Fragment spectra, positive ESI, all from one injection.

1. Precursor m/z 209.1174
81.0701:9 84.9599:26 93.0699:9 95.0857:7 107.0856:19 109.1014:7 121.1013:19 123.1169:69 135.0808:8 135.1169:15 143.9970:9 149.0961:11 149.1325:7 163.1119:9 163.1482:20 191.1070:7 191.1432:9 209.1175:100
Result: The ion is C12H17O3+. Estimated probability 1.00. Elutes at 488 s.
Peak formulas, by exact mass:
  81.0701 = C6H9+
  93.0699 = C7H9+
  95.0857 = C7H11+
  107.0856 = C8H11+
  109.1014 = C8H13+
  121.1013 = C9H13+ (loss of C3H4O3)
  123.1169 = C9H15+ (loss of C3H2O3)
  135.0808 = C9H11O+ (loss of C3H6O2)
  135.1169 = C10H15+ (loss of C2H2O3)
  149.0961 = C10H13O+ (loss of C2H4O2)
  163.1119 = C11H15O+ (loss of CH2O2)
  191.1070 = C12H15O2+ (loss of H2O)
  209.1175 = C12H17O3+ precursor

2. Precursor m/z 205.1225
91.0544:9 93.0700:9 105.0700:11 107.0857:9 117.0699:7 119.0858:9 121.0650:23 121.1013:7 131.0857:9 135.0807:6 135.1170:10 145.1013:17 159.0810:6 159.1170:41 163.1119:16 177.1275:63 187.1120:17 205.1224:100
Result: The ion is C13H17O2+. Estimated probability 1.00. Elutes at 490 s.
Peak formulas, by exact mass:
  91.0544 = C7H7+
  93.0700 = C7H9+
  105.0700 = C8H9+
  107.0857 = C8H11+ (loss of C5H6O2)
  117.0699 = C9H9+ (loss of C4H8O2)
  119.0858 = C9H11+ (loss of C4H6O2)
  121.0650 = C8H9O+ (loss of C5H8O)
  121.1013 = C9H13+ (loss of C4H4O2)
  131.0857 = C10H11+ (loss of C3H6O2)
  135.0807 = C9H11O+ (loss of C4H6O)
  135.1170 = C10H15+ (loss of C3H2O2)
  159.0810 = C11H11O+ (loss of C2H6O)
  159.1170 = C12H15+ (loss of CH2O2)
  163.1119 = C11H15O+ (loss of C2H2O)
  177.1275 = C12H17O+ (loss of CO)
  187.1120 = C13H15O+ (loss of H2O)
  205.1224 = C13H17O2+ precursor

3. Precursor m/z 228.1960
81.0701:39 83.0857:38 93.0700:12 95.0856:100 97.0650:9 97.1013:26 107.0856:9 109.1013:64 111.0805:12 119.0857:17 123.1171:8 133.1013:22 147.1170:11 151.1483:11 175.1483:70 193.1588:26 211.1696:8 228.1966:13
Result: The ion is C13H26NO2+. Class: Fatty Acyls. Estimated probability 1.00. Elutes at 490 s.
Peak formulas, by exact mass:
  81.0701 = C6H9+
  83.0857 = C6H11+
  93.0700 = C7H9+
  95.0856 = C7H11+
  97.0650 = C6H9O+
  97.1013 = C7H13+
  107.0856 = C8H11+
  109.1013 = C8H13+
  111.0805 = C7H11O+
  119.0857 = C9H11+
  123.1171 = C9H15+
  147.1170 = C11H15+ (loss of C2H11NO2)
  151.1483 = C11H19+ (loss of C2H7NO2)
  175.1483 = C13H19+ (loss of 2 H2O + NH3)
  193.1588 = C13H21O+ (loss of H2O + NH3)
  211.1696 = C13H23O2+ (loss of NH3)
  228.1966 = C13H26NO2+ precursor

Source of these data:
Source given for the study: environmental samples
Instrument: Q Exactive
Preparation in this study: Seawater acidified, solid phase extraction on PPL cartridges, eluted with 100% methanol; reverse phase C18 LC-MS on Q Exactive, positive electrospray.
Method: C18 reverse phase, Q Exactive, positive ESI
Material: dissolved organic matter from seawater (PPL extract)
Extract: solid phase extraction (PPL), methanol
Study: Lab ETNP 2017 and 2018
Accession: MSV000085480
